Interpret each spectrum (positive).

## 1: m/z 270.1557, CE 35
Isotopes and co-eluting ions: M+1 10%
270.1558 100 C11H20N5O3+ precursor
211.1076 94 C10H15N2O3+ (CH5N3 lost)
210.1236 32 C10H16N3O2+ (CH4N2O lost)
183.1128 11 C9H15N2O2+ (C2H5N3O lost)
193.0972 11 C10H13N2O2+ (CH7N3O lost)
252.1453 8 C11H18N5O2+ (H2O lost)
165.1022 7 C9H13N2O+
253.1292 7 C11H17N4O3+ (NH3 lost)
212.1113 4
Annotation: Likely formula C11H19N5O3 ([M+H]+, ion C11H20N5O3+). Class: Carboxylic acids and derivatives. (p = 0.98). Elutes at 16.0 min.

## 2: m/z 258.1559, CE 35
258.1560 100 C10H20N5O3+ precursor
199.1076 82 C9H15N2O3+ (CH5N3 lost)
155.0815 50 C7H11N2O2+
214.1299 40 C8H16N5O2+ (C2H4O lost)
84.0813 25 C5H10N+
212.0951 23
123.0554 21 C6H7N2O+
197.1037 17 C8H13N4O2+ (C2H7NO lost)
181.0972 14 C9H13N2O2+ (CH7N3O lost)
241.1300 13 C10H17N4O3+ (NH3 lost)
Annotation: Likely formula C10H19N5O3 ([M+H]+, ion C10H20N5O3+). (p = 0.79). Elutes at 16.0 min.

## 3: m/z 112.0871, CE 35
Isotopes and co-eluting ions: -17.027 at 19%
95.0608 100 C5H7N2+ (NH3 lost)
112.0872 29 C5H10N3+ precursor
70.0658 7 C4H8N+ (CH2N2 lost)
83.0609 5 C4H7N2+ (CH3N lost)
Annotation: Likely formula C5H9N3 ([M+H]+, ion C5H10N3+). (p = 0.99). Elutes at 16.0 min.
Possible structures for C5H9N3 [M+H]+ (probability): 0.43 Histamine, NCCc1c[nH]cn1 | 0.57 none of these

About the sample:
Species: Bacteroides fragilis
Instrument: Thermo Q-Exactive HF
This injection: time: 24 h; method: HILIC-HRMS; material: microbial cells; strain: ATCC 25285; treatment: 13C-labelled inulin tracer
Data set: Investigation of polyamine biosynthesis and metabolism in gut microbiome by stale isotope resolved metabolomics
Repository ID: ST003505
